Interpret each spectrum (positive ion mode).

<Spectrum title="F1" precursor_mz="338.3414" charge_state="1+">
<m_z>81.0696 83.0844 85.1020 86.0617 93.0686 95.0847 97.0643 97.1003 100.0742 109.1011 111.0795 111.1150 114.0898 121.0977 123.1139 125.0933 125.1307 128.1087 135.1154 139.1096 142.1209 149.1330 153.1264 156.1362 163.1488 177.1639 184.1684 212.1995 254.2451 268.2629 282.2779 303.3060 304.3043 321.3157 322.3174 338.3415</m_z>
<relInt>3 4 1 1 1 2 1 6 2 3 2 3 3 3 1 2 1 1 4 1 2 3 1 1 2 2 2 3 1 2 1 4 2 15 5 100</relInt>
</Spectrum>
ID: Likely formula C22H43NO ([M+H]+, ion C22H44NO+). Likely class: Fatty Acyls. tR 502 s.
Assigned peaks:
m/z 338.3415 C22H44NO+ precursor
m/z 321.3157 C22H41O+ (loss of NH3)
m/z 282.2779 C18H36NO+ (loss of C4H8)
m/z 268.2629 C17H34NO+ (loss of C5H10)
m/z 212.1995 C13H26NO+ (loss of C9H18)
m/z 184.1684 C11H22NO+ (loss of C11H22)
m/z 177.1639 C13H21+ (loss of C9H23NO)
m/z 153.1264 C10H17O+ (loss of C12H27N)
m/z 149.1330 C11H17+ (loss of C11H27NO)
m/z 111.0795 C7H11O+
m/z 109.1011 C8H13+
m/z 97.1003 C7H13+
m/z 97.0643 C6H9O+
m/z 95.0847 C7H11+
m/z 85.1020 C6H13+
m/z 83.0844 C6H11+
m/z 81.0696 C6H9+

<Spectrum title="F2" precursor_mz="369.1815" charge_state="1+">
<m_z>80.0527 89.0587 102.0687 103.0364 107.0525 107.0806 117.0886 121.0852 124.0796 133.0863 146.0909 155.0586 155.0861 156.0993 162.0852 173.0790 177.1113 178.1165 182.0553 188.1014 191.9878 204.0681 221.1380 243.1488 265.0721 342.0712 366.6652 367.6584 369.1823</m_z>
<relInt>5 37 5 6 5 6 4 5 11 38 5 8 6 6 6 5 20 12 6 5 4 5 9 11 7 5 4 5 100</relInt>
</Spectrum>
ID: Composition C21H25N2O4+; not identified further. tR 187 s.
Assigned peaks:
m/z 369.1823 C21H25N2O4+ precursor
m/z 265.0721 C16H11NO3+•
m/z 243.1488 C15H19N2O+ (loss of C6H6O3)
m/z 204.0681 C14H8N2+•
m/z 155.0861 C12H11+
m/z 121.0852 C5H13O3+
m/z 107.0806 C3H11N2O2+

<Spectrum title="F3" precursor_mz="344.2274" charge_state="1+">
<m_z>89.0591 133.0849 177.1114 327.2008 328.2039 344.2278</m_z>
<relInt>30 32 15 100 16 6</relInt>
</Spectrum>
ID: C14H30O8, seen as [M+NH4]+; assigned to heptaethylene glycol, OCCOCCOCCOCCOCCOCCOCCO. tR 139 s.
Assigned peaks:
m/z 344.2278 C14H34NO8+ precursor
m/z 327.2008 C14H31O8+ (loss of NH3)
m/z 177.1114 C8H17O4+ from *CCOCCOCCOCCO
m/z 133.0849 C6H13O3+ from *CCOCCOCCO
m/z 89.0591 C4H9O2+ from *CCOCCO
Ranked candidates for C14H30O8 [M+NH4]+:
heptaethylene glycol, OCCOCCOCCOCCOCCOCCOCCO (97%)
not listed (3%)

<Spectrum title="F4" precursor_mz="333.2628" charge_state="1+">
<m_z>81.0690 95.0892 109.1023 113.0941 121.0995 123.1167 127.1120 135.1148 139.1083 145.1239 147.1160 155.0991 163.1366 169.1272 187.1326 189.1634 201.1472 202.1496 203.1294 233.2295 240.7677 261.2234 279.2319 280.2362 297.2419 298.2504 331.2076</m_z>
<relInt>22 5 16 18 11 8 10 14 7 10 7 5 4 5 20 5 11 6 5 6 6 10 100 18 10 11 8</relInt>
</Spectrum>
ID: Likely formula C18H36O5 ([M+H]+, ion C18H37O5+). tR 284 s.
Assigned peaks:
m/z 297.2419 C18H33O3+ (loss of 2 H2O)
m/z 279.2319 C18H31O2+ (loss of 3 H2O)
m/z 201.1472 C11H21O3+ (loss of C7H16O2)
m/z 187.1326 C10H19O3+ (loss of C8H18O2)
m/z 147.1160 C11H15+ (loss of C7H22O5)
m/z 127.1120 C8H15O+
m/z 123.1167 C9H15+
m/z 81.0690 C6H9+
Ranked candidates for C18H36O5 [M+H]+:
10,11,12-trihydroxyoctadecanoic acid, CCCCCCC(O)C(O)C(O)CCCCCCCCC(=O)O (9%)
9,11,12-trihydroxyoctadecanoic acid, CCCCCCC(O)C(O)CC(O)CCCCCCCC(=O)O (4%)
9,10,12-trihydroxyoctadecanoic acid, CCCCCCC(O)CC(O)C(O)CCCCCCCC(=O)O (4%)
Isophloionolic acid, O=C(O)CCCCCCCC(O)C(O)CCCCCCCCO (3%)
not listed (80%)

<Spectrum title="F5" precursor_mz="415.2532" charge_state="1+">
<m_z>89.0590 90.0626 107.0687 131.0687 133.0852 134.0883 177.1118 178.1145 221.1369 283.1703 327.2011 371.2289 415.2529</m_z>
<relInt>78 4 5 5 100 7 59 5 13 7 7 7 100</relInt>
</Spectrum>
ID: C18H38O10, seen as [M+H]+. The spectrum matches Nonaethylene glycol, OCCOCCOCCOCCOCCOCCOCCOCCOCCO (MSI level 2). A positional isomer or stereoisomer could give the same spectrum. tR 157 s.
Assigned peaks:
m/z 415.2529 C18H39O10+ precursor
m/z 371.2289 C16H35O9+ (loss of C2H4O)
m/z 327.2011 C14H31O8+ from *OCCOCCOCCOCCOCCOCCOCCO
m/z 221.1369 C10H21O5+ from *CCOCCOCCOCCOCCO
m/z 177.1118 C8H17O4+ from *CCOCCOCCOCCO
m/z 133.0852 C6H13O3+ from *CCOCCOCCO
m/z 89.0590 C4H9O2+ from *CCOCCO

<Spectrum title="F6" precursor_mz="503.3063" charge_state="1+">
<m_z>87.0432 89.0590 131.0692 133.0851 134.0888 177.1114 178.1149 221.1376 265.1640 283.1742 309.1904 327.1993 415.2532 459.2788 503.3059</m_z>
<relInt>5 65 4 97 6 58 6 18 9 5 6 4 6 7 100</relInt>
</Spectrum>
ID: Neutral formula C22H46O12 ([M+H]+); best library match undecaethylene glycol, SMILES OCCOCCOCCOCCOCCOCCOCCOCCOCCOCCOCCO. Belongs to Organic oxygen compounds / Organooxygen compounds. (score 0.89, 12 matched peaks). tR 168 s.
Assigned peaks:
m/z 503.3059 C22H47O12+ precursor
m/z 327.1993 C14H31O8+ from *OCCOCCOCCOCCOCCOCCOCCO
m/z 283.1742 C12H27O7+ from *OCCOCCOCCOCCOCCOCCO
m/z 265.1640 C12H25O6+ from *CCOCCOCCOCCOCCOCCO
m/z 221.1376 C10H21O5+ from *CCOCCOCCOCCOCCO
m/z 177.1114 C8H17O4+ from *CCOCCOCCOCCO
m/z 133.0851 C6H13O3+ from *CCOCCOCCO
m/z 131.0692 C6H11O3+
m/z 89.0590 C4H9O2+ from *CCOCCO
m/z 87.0432 C4H7O2+

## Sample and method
Organism or sample type: Homo sapiens
MS platform: maXis impact HD
Material: stool (fecal swab)
Method: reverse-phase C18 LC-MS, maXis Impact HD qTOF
Extract: 90% ethanol-water
Dataset: American Gut Phase 1 - Metabolomics
Accession: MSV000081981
